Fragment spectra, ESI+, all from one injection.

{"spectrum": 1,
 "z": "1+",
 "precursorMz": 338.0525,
 "peakList": [[71.061,25,"C3H7N2+"],[155.039,15,"C5H7N4S+ (loss of C3H9N3O2S2)"],[189.027,100,"C5H9N4S2+ (loss of C3H7N3O2S)"],[190.031,5],[191.023,5],[259.080,22,"C8H15N6S2+ (loss of HNO2S)"]]}
-> [M+H]+ of C8H15N7O2S3: famotidine, NC(N)=Nc1nc(CSCCC(N)=NS(N)(=O)=O)cs1. Likely class: Azoles. Elutes at 0.7 min.
Chance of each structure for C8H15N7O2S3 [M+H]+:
famotidine, NC(N)=Nc1nc(CSCCC(N)=NS(N)(=O)=O)cs1 0.95
not listed 0.05

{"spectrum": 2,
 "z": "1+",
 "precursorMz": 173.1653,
 "peakList": [[71.049,7,"C4H7O+ (loss of C5H14N2)"],[86.097,100,"C5H12N+ (loss of C4H9NO)"],[87.100,5],[100.076,9,"C5H10NO+ (loss of C4H11N)"],[103.123,8,"C5H15N2+ (loss of C4H6O)"],[114.092,4,"C6H12NO+ (loss of C3H9N)"],[156.138,45,"C9H18NO+ (loss of NH3)"],[157.142,4],[173.165,53,"precursor"]]}
-> C9H21N2O+; most likely C9H20N2O as [M+H]+. No structure assigned. Likely class: Carboximidic acids and derivatives. Elutes at 0.5 min.
Chance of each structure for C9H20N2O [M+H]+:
N-(5-aminopentyl)butanamide, CCCC(=O)NCCCCCN (in silico) 0.11
N-(5-aminopentyl)-2-methylpropanamide, CC(C)C(=O)NCCCCCN 0.05
not listed 0.84

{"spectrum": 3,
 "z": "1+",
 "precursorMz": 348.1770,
 "peakList": [[70.065,9,"C4H8N+"],[74.060,6,"C3H8NO+"],[84.081,8,"C5H10N+"],[86.097,44,"C5H12N+"],[88.039,5,"C3H6NO2+"],[120.066,13,"C4H10NO3+"],[141.103,8,"C7H13N2O+"],[156.102,6,"C8H14NO2+ (loss of C6H12N2O5)"],[183.113,8,"C9H15N2O2+ (loss of C5H11NO5)"],[186.113,7,"C9H16NO3+ (loss of C5H10N2O4)"],[201.124,100,"C9H17N2O3+ (loss of C5H9NO4)"],[202.128,10],[215.139,4,"C10H19N2O3+ (loss of C4H7NO4)"],[229.119,13,"C10H17N2O4+ (loss of C4H9NO3)"],[330.167,6,"C14H24N3O6+ (loss of H2O)"]]}
-> C14H26N3O7+; most likely C14H25N3O7 as [M+H]+. No structure assigned. Likely class: Polypeptides. Elutes at 0.6 min.

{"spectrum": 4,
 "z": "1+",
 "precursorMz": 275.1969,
 "peakList": [[70.065,8,"C4H8N+"],[72.081,6,"C4H10N+"],[84.081,45,"C5H10N+ (loss of C8H17NO4)"],[86.097,11,"C5H12N+ (loss of C8H15NO4)"],[95.060,12,"C5H7N2+ (loss of C8H20O4)"],[112.087,8],[116.071,5,"C5H10NO2+ (loss of C8H17NO2)"],[124.112,15,"C8H14N+ (loss of C5H13NO4)"],[130.087,33,"C6H12NO2+ (loss of C7H15NO2)"],[142.123,16,"C8H16NO+ (loss of C5H11NO3)"],[158.118,6,"C8H16NO2+ (loss of C5H11NO2)"],[169.134,6,"C9H17N2O+ (loss of C4H10O3)"],[173.129,14,"C8H17N2O2+ (loss of C5H10O2)"],[187.145,18,"C9H19N2O2+ (loss of C4H8O2)"],[205.155,18,"C9H21N2O3+ (loss of C4H6O)"],[239.175,6,"C13H23N2O2+ (loss of 2 H2O)"],[257.186,15,"C13H25N2O3+ (loss of H2O)"],[275.197,100,"precursor"]]}
-> C13H27N2O4+; most likely C13H26N2O4 as [M+H]+. No structure assigned. Likely class: Carboxylic acids and derivatives. Elutes at 0.5 min.
Chance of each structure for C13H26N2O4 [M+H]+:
CCCC(=O)NC(CCCCNCC(C)O)C(=O)O (in silico) 0.13
not listed 0.87

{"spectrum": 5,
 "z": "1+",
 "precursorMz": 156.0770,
 "peakList": [[70.065,10,"C4H8N+ (loss of C2H2N2O2)"],[95.060,6,"C5H7N2+ (loss of CH3NO2)"],[110.071,100,"C5H8N3+ (loss of CH2O2)"],[111.075,5],[112.087,25,"C5H10N3+ (loss of CO2)"],[112.112,7],[138.055,5],[156.077,29,"precursor"]]}
-> The ion is C6H10N3O2+. Likely class: Carboxylic acids and derivatives. Elutes at 0.3 min.

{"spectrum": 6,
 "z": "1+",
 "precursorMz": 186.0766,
 "peakList": [[84.081,6,"C5H10N+ (loss of C3H2O4)"],[86.097,16,"C5H12N+ (loss of C3O4)"],[112.076,22,"C6H10NO+ (loss of C2H2O3)"],[130.087,5,"C6H12NO2+ (loss of C2O2)"],[140.071,100,"C7H10NO2+ (loss of CH2O2)"],[141.074,8],[142.123,10],[147.113,5],[186.077,12,"precursor"]]}
-> The ion is C8H12NO4+. Elutes at 0.4 min.

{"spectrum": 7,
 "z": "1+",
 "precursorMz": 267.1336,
 "peakList": [[55.055,5,"C4H7+"],[70.065,7,"C4H8N+ (loss of C9H11NO4)"],[81.034,12,"C5H5O+ (loss of C8H14N2O3)"],[84.081,10,"C5H10N+ (loss of C8H9NO4)"],[86.097,5,"C5H12N+ (loss of C8H7NO4)"],[87.044,6,"C4H7O2+ (loss of C9H12N2O2)"],[88.039,16,"C3H6NO2+ (loss of C10H13NO2)"],[90.055,14,"C3H8NO2+ (loss of C10H11NO2)"],[96.044,66,"C5H6NO+ (loss of C8H13NO3)"],[120.081,7,"C8H10N+ (loss of C5H9NO4)"],[123.044,17,"C7H7O2+ (loss of C6H12N2O2)"],[141.066,6,"C6H9N2O2+ (loss of C7H10O2)"],[165.055,9,"C9H9O3+ (loss of C4H10N2O)"],[166.086,8,"C9H12NO2+ (loss of C4H7NO2)"],[221.128,6,"C12H17N2O2+ (loss of CH2O2)"],[222.113,13,"C12H16NO3+ (loss of CH3NO)"],[250.108,7,"C13H16NO4+ (loss of NH3)"],[267.134,100,"precursor"]]}
-> C13H19N2O4+; most likely C13H18N2O4 as [M+H]+. No structure assigned. Elutes at 0.7 min.
Chance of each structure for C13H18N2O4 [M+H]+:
2-(4-aminobutanoylamino)-3-(4-hydroxyphenyl)propanoic acid, NCCCC(=O)NC(Cc1ccc(O)cc1)C(=O)O 0.41
CC(CC(N)=O)NC(Cc1ccc(O)cc1)C(=O)O 0.14
not listed 0.45

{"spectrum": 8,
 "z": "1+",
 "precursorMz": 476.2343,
 "peakList": [[70.065,10],[72.081,10],[84.081,21],[85.029,42,"C4H5O2+"],[86.097,15],[87.044,22,"C4H7O2+"],[97.029,61,"C5H5O2+"],[101.060,11,"C5H9O2+"],[103.039,9,"C4H7O3+"],[113.060,72,"C6H9O2+"],[120.081,21],[127.039,9,"C6H7O3+"],[129.103,10],[143.071,100,"C7H11O3+"],[155.071,21,"C8H11O3+"],[166.086,22,"C9H12NO2+"],[185.081,36,"C9H13O4+"],[203.092,17,"C9H15O5+"]]}
-> The ion is C18H38NO13+. Elutes at 0.5 min.

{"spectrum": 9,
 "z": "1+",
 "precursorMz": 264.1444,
 "peakList": [[84.081,4],[86.097,27,"C5H12N+ (loss of C6H10O6)"],[87.032,4],[88.039,6,"C3H6NO2+ (loss of C8H16O4)"],[98.097,5,"C6H12N+ (loss of C5H10O6)"],[131.058,16],[132.102,7,"C6H14NO2+ (loss of C5H8O4)"],[164.107,5,"C10H14NO+ (loss of CH8O5)"],[182.118,18,"C10H16NO2+ (loss of CH6O4)"],[200.129,100,"C10H18NO3+ (loss of CH2O2 + H2O)"],[201.132,12],[210.113,5,"C11H16NO3+ (loss of 3 H2O)"],[218.139,25,"C10H20NO4+ (loss of CH2O2)"],[228.123,63,"C11H18NO4+ (loss of 2 H2O)"],[229.127,9],[246.134,77,"C11H20NO5+ (loss of H2O)"],[247.137,12],[264.145,5,"precursor"]]}
-> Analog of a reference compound (CC(C)CC(NC(C=O)C(O)C(O)C(O)CO)C(=O)O); mass difference -30.0106, -CH2O. (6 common, 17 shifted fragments) So [M+H]+ of C11H21NO6. The link is tentative. Elutes at 0.4 min.

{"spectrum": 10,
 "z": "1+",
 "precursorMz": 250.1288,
 "peakList": [[70.065,6,"C4H8N+ (loss of C6H12O6)"],[72.081,18,"C4H10N+ (loss of C6H10O6)"],[84.081,37,"C5H10N+ (loss of C5H10O6)"],[101.060,5,"C5H9O2+ (loss of C5H11NO4)"],[118.086,5,"C5H12NO2+ (loss of C5H8O4)"],[130.087,16,"C6H12NO2+ (loss of C4H8O4)"],[131.058,8],[150.092,7,"C9H12NO+ (loss of CH8O5)"],[168.102,15,"C9H14NO2+ (loss of CH6O4)"],[186.113,70,"C9H16NO3+ (loss of CH2O2 + H2O)"],[187.116,7],[196.097,13,"C10H14NO3+ (loss of 3 H2O)"],[204.123,20,"C9H18NO4+ (loss of CH2O2)"],[214.108,46,"C10H16NO4+ (loss of 2 H2O)"],[215.111,5],[232.118,100,"C10H18NO5+ (loss of H2O)"],[233.121,10],[250.129,16,"precursor"]]}
-> C10H20NO6+; most likely C10H19NO6 as [M+H]+. No structure assigned. Likely class: Carboxylic acids and derivatives. Elutes at 0.3 min.
Chance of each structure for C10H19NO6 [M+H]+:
CC(C)C(NCC1(O)OCC(O)C1O)C(=O)O (in silico) 0.14
CC(C)C(NCC(=O)C(O)C(O)CO)C(=O)O 0.13
O=C(O)CCCCNCC1(O)OCC(O)C1O 0.04
not listed 0.69

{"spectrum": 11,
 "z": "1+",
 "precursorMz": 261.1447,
 "peakList": [[84.045,45,"C4H6NO+ (loss of C7H15NO4)"],[86.097,59,"C5H12N+ (loss of C6H9NO5)"],[102.055,11,"C4H8NO2+ (loss of C7H13NO3)"],[129.066,28,"C5H9N2O2+ (loss of C6H12O3)"],[132.102,42,"C6H14NO2+ (loss of C5H7NO3)"],[197.129,100,"C10H17N2O2+ (loss of CH2O2 + H2O)"],[198.132,12],[225.123,5,"C11H17N2O3+ (loss of 2 H2O)"],[242.150,5],[243.134,45,"C11H19N2O4+ (loss of H2O)"],[244.138,6]]}
-> C11H21N2O5+; most likely C11H20N2O5 as [M+H]+. No structure assigned. Likely class: Carboxylic acids and derivatives. Elutes at 0.5 min.
Chance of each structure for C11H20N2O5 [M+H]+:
glutamylisoleucine, CCC(C)C(NC(=O)C(N)CCC(=O)O)C(=O)O 0.43
Glu-Leu, CC(C)CC(NC(=O)C(N)CCC(=O)O)C(=O)O 0.03
gamma-Glu-Ile, CCC(C)C(NC(=O)CCC(N)C(=O)O)C(=O)O 0.03
not listed 0.51

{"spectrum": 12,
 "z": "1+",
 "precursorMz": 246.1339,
 "peakList": [[70.065,42,"C4H8N+ (loss of C7H12O5)"],[72.081,65,"C4H10N+ (loss of C7H10O5)"],[84.045,43,"C4H6NO+ (loss of C7H14O4)"],[84.081,41,"C5H10N+ (loss of C6H10O5)"],[86.097,79,"C5H12N+ (loss of C6H8O5)"],[99.044,14,"C5H7O2+ (loss of C6H13NO3)"],[102.055,16,"C4H8NO2+ (loss of C7H12O3)"],[116.071,34,"C5H10NO2+ (loss of C6H10O3)"],[118.086,44,"C5H12NO2+ (loss of C6H8O3)"],[131.058,27],[132.077,14],[182.118,27,"C10H16NO2+ (loss of CH2O2 + H2O)"],[183.113,87],[200.129,100,"C10H18NO3+ (loss of CH2O2)"],[228.123,56,"C11H18NO4+ (loss of H2O)"],[228.135,16],[229.118,42],[246.134,40,"precursor"]]}
-> The ion is C11H20NO5+. Likely class: Carboxylic acids and derivatives. Elutes at 0.4 min.

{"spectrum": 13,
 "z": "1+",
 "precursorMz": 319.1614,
 "peakList": [[70.065,59,"C4H8N+"],[72.081,32,"C4H10N+"],[84.081,100,"C5H10N+"],[86.097,72,"C5H12N+"],[110.072,67,"C5H8N3+"],[116.071,41,"C5H10NO2+"],[129.103,17,"C6H13N2O+ (loss of C6H10N2O5)"],[130.087,39,"C6H12NO2+ (loss of C6H11N3O4)"],[132.102,50,"C6H14NO2+ (loss of C6H9N3O4)"],[136.076,29,"C8H10NO+ (loss of C4H13N3O5)"],[137.046,87,"C5H5N4O+ (loss of C7H18O5)"],[147.113,22,"C6H15N2O2+ (loss of C6H8N2O4)"],[156.077,59,"C6H10N3O2+ (loss of C6H13NO4)"],[158.093,22,"C6H12N3O2+ (loss of C6H11NO4)"],[165.055,29,"C9H9O3+ (loss of C3H14N4O3)"],[173.129,49,"C8H17N2O2+ (loss of C4H6N2O4)"],[182.082,30,"C9H12NO3+ (loss of C3H11N3O3)"],[319.163,48,"precursor"]]}
-> C12H23N4O6+; most likely C12H22N4O6 as [M+H]+. No structure assigned. Elutes at 0.3 min.

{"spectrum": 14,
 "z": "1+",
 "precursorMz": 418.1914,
 "peakList": [[59.050,5,"C3H7O+"],[81.034,4,"C5H5O+"],[84.081,7],[85.029,47,"C4H5O2+"],[97.029,83,"C5H5O2+"],[98.032,4],[99.044,5,"C5H7O2+"],[103.039,4,"C4H7O3+"],[117.055,6,"C5H9O3+"],[127.039,10,"C6H7O3+"],[127.076,6,"C7H11O2+"],[143.071,100,"C7H11O3+"],[144.074,8],[145.050,6,"C6H9O4+"],[173.081,4,"C8H13O4+"],[185.081,8,"C9H13O4+"],[203.092,20,"C9H15O5+"]]}
-> The ion is C15H32NO12+. Elutes at 0.3 min.

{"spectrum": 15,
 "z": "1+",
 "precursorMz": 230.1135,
 "peakList": [[70.065,15,"C4H8N+ (loss of C5H8N2O4)"],[72.081,3,"C4H10N+ (loss of C5H6N2O4)"],[81.034,4,"C5H5O+ (loss of C4H11N3O3)"],[90.055,5,"C3H8NO2+ (loss of C6H8N2O2)"],[100.076,10,"C5H10NO+ (loss of C4H6N2O3)"],[113.071,2,"C5H9N2O+ (loss of C4H7NO3)"],[114.092,2,"C6H12NO+ (loss of C3H4N2O3)"],[115.087,8,"C5H11N2O+ (loss of C4H5NO3)"],[116.071,2,"C5H10NO2+ (loss of C4H6N2O2)"],[139.087,3,"C7H11N2O+ (loss of C2H5NO3)"],[141.066,3,"C6H9N2O2+ (loss of C3H7NO2)"],[142.087,3,"C7H12NO2+ (loss of C2H4N2O2)"],[159.077,8,"C6H11N2O3+ (loss of C3H5NO)"],[183.113,2],[184.109,17,"C8H14N3O2+ (loss of CH2O2)"],[212.092,2],[212.103,4,"C9H14N3O3+ (loss of H2O)"],[230.114,100,"precursor"]]}
-> C9H16N3O4+; most likely C9H15N3O4 as [M+H]+. No structure assigned. Elutes at 0.4 min.

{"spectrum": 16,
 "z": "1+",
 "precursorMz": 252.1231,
 "peakList": [[55.055,23,"C4H7+ (loss of C9H11NO4)"],[59.050,4,"C3H7O+ (loss of C10H11NO3)"],[70.065,3,"C4H8N+ (loss of C9H10O4)"],[72.081,5,"C4H10N+ (loss of C9H8O4)"],[83.049,8,"C5H7O+ (loss of C8H11NO3)"],[84.081,11,"C5H10N+ (loss of C8H8O4)"],[87.044,3,"C4H7O2+ (loss of C9H11NO2)"],[100.076,8,"C5H10NO+ (loss of C8H8O3)"],[101.060,37,"C5H9O2+ (loss of C8H9NO2)"],[130.087,4,"C6H12NO2+ (loss of C7H6O2)"],[136.076,8,"C8H10NO+ (loss of C5H8O3)"],[152.071,62,"C8H10NO2+ (loss of C5H8O2)"],[153.074,6],[154.050,4,"C7H8NO3+ (loss of C6H10O)"],[162.092,4,"C10H12NO+ (loss of C3H6O3)"],[236.092,5,"C12H14NO4+ (loss of CH4)"],[237.160,3],[252.123,100,"precursor"]]}
-> The ion is C13H18NO4+. Elutes at 0.5 min.

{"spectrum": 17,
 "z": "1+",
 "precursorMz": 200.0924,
 "peakList": [[84.045,5,"C4H6NO+ (loss of C5H8O3)"],[86.097,8,"C5H12N+ (loss of C4H2O4)"],[100.076,89,"C5H10NO+ (loss of C4H4O3)"],[101.079,9],[126.092,14,"C7H12NO+ (loss of C2H2O3)"],[130.050,5,"C5H8NO3+ (loss of C4H6O)"],[137.060,5,"C8H9O2+ (loss of CH5NO2)"],[154.086,100,"C8H12NO2+ (loss of CH2O2)"],[155.071,6,"C8H11O3+ (loss of CH3NO)"],[155.090,9],[182.082,11,"C9H12NO3+ (loss of H2O)"],[183.066,4,"C9H11O4+ (loss of NH3)"],[200.092,24,"precursor"]]}
-> The ion is C9H14NO4+. Elutes at 0.6 min.

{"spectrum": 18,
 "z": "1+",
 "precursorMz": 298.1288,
 "peakList": [[70.065,18,"C4H8N+"],[84.081,15,"C5H10N+"],[91.054,13,"C7H7+"],[120.081,39,"C8H10N+ (loss of C6H10O6)"],[131.058,17],[132.081,17,"C9H10N+ (loss of C5H10O6)"],[156.081,12,"C11H10N+ (loss of C3H10O6)"],[187.108,16],[198.092,14,"C13H12NO+ (loss of CH8O5)"],[216.102,16,"C13H14NO2+ (loss of CH6O4)"],[234.113,88,"C13H16NO3+ (loss of CH2O2 + H2O)"],[235.116,14],[252.123,15,"C13H18NO4+ (loss of CH2O2)"],[262.108,83,"C14H16NO4+ (loss of 2 H2O)"],[263.111,14],[280.118,100,"C14H18NO5+ (loss of H2O)"],[281.122,16],[298.128,13,"precursor"]]}
-> C14H20NO6+; most likely C14H19NO6 as [M+H]+. No structure assigned. Likely class: Carboxylic acids and derivatives. Elutes at 0.6 min.
Chance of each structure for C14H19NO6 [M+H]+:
O=C(O)C(Cc1ccccc1)NCC1(O)OCC(O)C1O 0.24
O=C(O)C(Cc1ccccc1)NCC(=O)C(O)C(O)CO 0.19
not listed 0.57

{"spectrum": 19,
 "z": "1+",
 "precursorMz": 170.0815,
 "peakList": [[70.065,26,"C4H8N+ (loss of C4H4O3)"],[79.980,26],[86.097,48,"C5H12N+ (loss of C3O3)"],[97.065,17,"C6H9O+ (loss of C2H3NO2)"],[100.112,51],[111.056,34],[113.017,32],[124.076,100,"C7H10NO+ (loss of CH2O2)"],[125.060,29,"C7H9O2+ (loss of CH3NO)"],[138.013,22],[138.103,17],[142.087,18,"C7H12NO2+ (loss of CO)"],[142.147,22],[152.071,47,"C8H10NO2+ (loss of H2O)"],[153.055,47,"C8H9O3+ (loss of NH3)"],[153.066,35],[155.039,68],[170.081,94,"precursor"]]}
-> The ion is C8H12NO3+. Elutes at 0.6 min.

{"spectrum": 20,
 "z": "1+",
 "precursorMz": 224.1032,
 "peakList": [[70.065,11,"C4H8N+ (loss of C6H6N2O3)"],[84.081,9,"C5H10N+ (loss of C5H4N2O3)"],[88.076,6,"C4H10NO+ (loss of C6H4N2O2)"],[108.045,5,"C6H6NO+ (loss of C4H8N2O2)"],[112.051,56,"C4H6N3O+ (loss of C6H8O2)"],[114.066,5,"C4H8N3O+ (loss of C6H6O2)"],[122.060,10,"C7H8NO+ (loss of C3H6N2O2)"],[146.060,9,"C9H8NO+ (loss of CH6N2O2)"],[164.082,21,"C8H10N3O+ (loss of C2H4O2)"],[178.087,24],[179.118,5],[180.102,5],[181.097,6,"C9H13N2O2+ (loss of HNCO)"],[206.082,23],[206.093,100,"C10H12N3O2+ (loss of H2O)"],[207.096,11],[208.097,10],[209.092,12]]}
-> C10H14N3O3+; most likely C10H13N3O3 as [M+H]+. No structure assigned. Elutes at 0.4 min.

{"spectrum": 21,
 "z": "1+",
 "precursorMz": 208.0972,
 "peakList": [[70.065,12,"C4H8N+ (loss of C7H6O3)"],[81.034,4,"C5H5O+ (loss of C6H9NO2)"],[84.081,8,"C5H10N+ (loss of C6H4O3)"],[86.060,5,"C4H8NO+ (loss of C7H6O2)"],[86.097,7],[87.044,13,"C4H7O2+ (loss of C7H7NO)"],[99.044,5,"C5H7O2+ (loss of C6H7NO)"],[121.065,4,"C8H9O+ (loss of C3H5NO2)"],[123.092,12],[124.040,27,"C6H6NO2+ (loss of C5H8O)"],[148.112,7],[162.091,11,"C10H12NO+ (loss of CH2O2)"],[164.071,7,"C9H10NO2+ (loss of C2H4O)"],[182.082,5,"C9H12NO3+ (loss of C2H2)"],[190.087,12,"C11H12NO2+ (loss of H2O)"],[192.066,8,"C10H10NO3+ (loss of CH4)"],[192.102,5],[208.097,100,"precursor"]]}
-> The ion is C11H14NO3+. Elutes at 0.4 min.
Chance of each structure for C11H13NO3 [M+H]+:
thurfyl nicotinate, O=C(OCC1CCCO1)c1cccnc1 0.17
not listed 0.83

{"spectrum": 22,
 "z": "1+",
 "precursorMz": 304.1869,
 "peakList": [[70.065,18,"C4H8N+"],[72.081,10,"C4H10N+"],[74.060,13,"C3H8NO+"],[84.045,9,"C4H6NO+"],[84.081,37,"C5H10N+"],[86.097,87,"C5H12N+"],[101.071,13,"C4H9N2O+"],[110.072,7,"C5H8N3+ (loss of C8H18O5)"],[125.071,10,"C6H9N2O+ (loss of C7H17NO4)"],[130.087,10,"C6H12NO2+ (loss of C7H14N2O3)"],[143.118,12,"C7H15N2O+ (loss of C6H11NO4)"],[157.134,31,"C8H17N2O+ (loss of C5H9NO4)"],[185.129,9,"C9H17N2O2+ (loss of C4H9NO3)"],[187.145,100,"C9H19N2O2+ (loss of C4H7NO3)"],[188.148,10],[201.124,22,"C9H17N2O3+ (loss of C4H9NO2)"],[209.129,41,"C11H17N2O2+ (loss of C2H9NO3)"],[215.139,25,"C10H19N2O3+ (loss of C3H7NO2)"]]}
-> C13H26N3O5+; most likely C13H25N3O5 as [M+H]+. No structure assigned. Likely class: Polypeptides. Elutes at 0.6 min.
Chance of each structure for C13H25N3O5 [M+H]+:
Ile-Ala-Thr, CCC(C)C(N)C(=O)NC(C)C(=O)NC(C(=O)O)C(C)O 0.23
Leu-Ala-Thr, CC(C)CC(N)C(=O)NC(C)C(=O)NC(C(=O)O)C(C)O 0.06
not listed 0.71

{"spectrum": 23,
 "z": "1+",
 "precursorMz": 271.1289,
 "peakList": [[70.065,23,"C4H8N+"],[81.034,14,"C5H5O+ (loss of C7H14N2O4)"],[84.081,65,"C5H10N+ (loss of C7H9NO5)"],[128.071,17,"C6H10NO2+ (loss of C6H9NO3)"],[130.087,31,"C6H12NO2+ (loss of C6H7NO3)"],[140.107,17,"C8H14NO+ (loss of C4H5NO4)"],[158.093,31],[175.087,22,"C10H11N2O+ (loss of C2H8O4)"],[185.129,15,"C9H17N2O2+ (loss of C3H2O3)"],[189.103,33,"C11H13N2O+ (loss of CH6O4)"],[203.139,18],[217.097,27,"C12H13N2O2+ (loss of 3 H2O)"],[219.113,13],[235.108,26,"C12H15N2O3+ (loss of 2 H2O)"],[253.118,41,"C12H17N2O4+ (loss of H2O)"],[253.155,20],[255.134,22],[271.129,100,"precursor"]]}
-> The ion is C12H19N2O5+. Elutes at 0.4 min.

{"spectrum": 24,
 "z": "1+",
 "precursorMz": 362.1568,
 "peakList": [[70.065,17,"C4H8N+"],[72.081,33,"C4H10N+"],[74.060,15,"C3H8NO+"],[84.045,25,"C4H6NO+"],[84.081,30,"C5H10N+"],[86.097,84,"C5H12N+"],[88.039,17,"C3H6NO2+"],[102.055,27,"C4H8NO2+"],[118.087,27,"C5H12NO2+"],[120.066,47,"C4H10NO3+"],[181.061,23,"C8H9N2O3+ (loss of C6H15NO5)"],[187.145,20,"C9H19N2O2+ (loss of C5H5NO6)"],[197.129,28,"C10H17N2O2+ (loss of C4H7NO6)"],[201.124,100,"C9H17N2O3+ (loss of C5H7NO5)"],[215.139,47,"C10H19N2O3+ (loss of C4H5NO5)"],[217.082,40,"C8H13N2O5+ (loss of C6H11NO3)"],[229.118,15,"C10H17N2O4+ (loss of C4H7NO4)"],[245.077,27,"C9H13N2O6+ (loss of C5H11NO2)"]]}
-> C14H24N3O8+; most likely C14H23N3O8 as [M+H]+. No structure assigned. Elutes at 0.5 min.

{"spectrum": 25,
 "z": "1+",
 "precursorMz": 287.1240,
 "peakList": [[70.065,21,"C4H8N+"],[84.081,25,"C5H10N+"],[100.076,12,"C5H10NO+ (loss of C7H9NO5)"],[116.071,12,"C5H10NO2+ (loss of C7H9NO4)"],[128.071,10,"C6H10NO2+ (loss of C6H9NO4)"],[140.071,48,"C7H10NO2+ (loss of C5H9NO4)"],[142.087,12,"C7H12NO2+ (loss of C5H7NO4)"],[169.097,11,"C8H13N2O2+ (loss of C4H6O4)"],[171.149,10,"C9H19N2O+ (loss of C3O5)"],[197.093,22,"C9H13N2O3+ (loss of C3H6O3)"],[211.108,100,"C10H15N2O3+ (loss of C2H4O3)"],[212.112,10],[241.118,57,"C11H17N2O4+ (loss of CH2O2)"],[244.097,27],[269.113,88,"C12H17N2O5+ (loss of H2O)"],[270.076,22],[270.117,11],[287.124,22,"precursor"]]}
-> C12H19N2O6+; most likely C12H18N2O6 as [M+H]+. No structure assigned. Elutes at 0.4 min.

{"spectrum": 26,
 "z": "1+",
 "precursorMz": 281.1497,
 "peakList": [[55.055,6,"C4H7+"],[72.081,100,"C4H10N+"],[84.081,5],[110.071,4],[136.076,66,"C8H10NO+ (loss of C6H11NO3)"],[137.079,5],[165.055,7,"C9H9O3+ (loss of C5H12N2O)"],[182.082,16,"C9H12NO3+ (loss of C5H9NO)"],[195.113,4],[264.123,5],[281.149,17,"precursor"]]}
-> C14H20N2O4, [M+H]+: Val-Tyr or an isomer (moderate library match). C(Cc1ccc(O)cc1)(NC(=O)C(N)C(C)C)C(=O)O. Belongs to Organic acids and derivatives / Carboxylic acids and derivatives. Elutes at 0.6 min.

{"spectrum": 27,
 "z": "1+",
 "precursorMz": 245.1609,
 "peakList": [[70.065,64,"C4H8N+ (loss of C6H13N3O3)"],[72.081,100,"C4H10N+ (loss of C6H11N3O3)"],[84.045,41,"C4H6NO+ (loss of C6H15N3O2)"],[84.081,53,"C5H10N+ (loss of C5H11N3O3)"],[86.097,54,"C5H12N+ (loss of C5H9N3O3)"],[100.076,26,"C5H10NO+ (loss of C5H11N3O2)"],[116.071,40,"C5H10NO2+ (loss of C5H11N3O)"],[118.086,49,"C5H12NO2+ (loss of C5H9N3O)"],[129.103,21,"C6H13N2O+ (loss of C4H8N2O2)"],[130.087,20,"C6H12NO2+ (loss of C4H9N3O)"],[158.093,24,"C6H12N3O2+ (loss of C4H9NO)"],[175.119,17,"C6H15N4O2+ (loss of C4H6O)"],[183.113,27,"C9H15N2O2+ (loss of CH6N2O)"],[186.113,23,"C9H16NO3+ (loss of CH5N3)"],[200.129,40],[228.123,20],[228.135,23,"C10H18N3O3+ (loss of NH3)"],[245.161,78,"precursor"]]}
-> C10H21N4O3+; most likely C10H20N4O3 as [M+H]+. No structure assigned. Likely class: Carboxylic acids and derivatives. Elutes at 0.4 min.
Chance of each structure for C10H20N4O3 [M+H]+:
C4:0 N-Acyl Arginine, CCCC(=O)NC(CCCNC(=N)N)C(=O)O (in silico) 0.07
CC(C)C(=O)NC(CCCNC(=N)N)C(=O)O (in silico) 0.04
not listed 0.89

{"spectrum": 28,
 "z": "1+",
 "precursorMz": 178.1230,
 "peakList": [[85.065,1,"C5H9O+ (loss of C6H7N)"],[96.044,1,"C5H6NO+ (loss of C6H10)"],[107.073,2,"C7H9N+•"],[108.081,2,"C7H10N+ (loss of C4H6O)"],[120.081,1,"C8H10N+ (loss of C3H6O)"],[121.089,4,"C8H11N+•"],[132.081,1,"C9H10N+ (loss of C2H6O)"],[133.089,1,"C9H11N+•"],[135.105,1,"C9H13N+•"],[160.076,1],[178.123,100,"precursor"]]}
-> The ion is C11H16NO+. Elutes at 0.4 min.

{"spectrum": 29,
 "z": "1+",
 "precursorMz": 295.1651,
 "peakList": [[70.065,6,"C4H8N+"],[71.049,5,"C4H7O+"],[72.081,11,"C4H10N+"],[81.034,7,"C5H5O+"],[84.081,52,"C5H10N+"],[86.097,13,"C5H12N+"],[96.044,11,"C5H6NO+ (loss of C10H17NO3)"],[107.049,10,"C7H7O+ (loss of C8H16N2O3)"],[116.071,4,"C5H10NO2+ (loss of C10H13NO2)"],[130.087,49,"C6H12NO2+ (loss of C9H11NO2)"],[136.076,7,"C8H10NO+ (loss of C7H13NO3)"],[166.087,4,"C9H12NO2+ (loss of C6H11NO2)"],[184.072,6],[189.124,6,"C8H17N2O3+ (loss of C7H6O)"],[200.129,5,"C10H18NO3+ (loss of C5H5NO)"],[225.124,5,"C11H17N2O3+ (loss of C4H6O)"],[251.103,5,"C12H15N2O4+ (loss of C3H8)"],[295.165,100,"precursor"]]}
-> The ion is C15H23N2O4+. Likely class: Carboxylic acids and derivatives. Elutes at 0.6 min.

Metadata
Organism or sample type: Homo sapiens
Mass spectrometer: Q Exactive
Study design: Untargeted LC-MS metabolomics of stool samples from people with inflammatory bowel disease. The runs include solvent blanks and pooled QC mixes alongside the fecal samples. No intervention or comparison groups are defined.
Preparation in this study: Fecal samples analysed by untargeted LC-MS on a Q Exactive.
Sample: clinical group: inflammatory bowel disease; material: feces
Title: IBD Stool Samples Metabolomics
MassIVE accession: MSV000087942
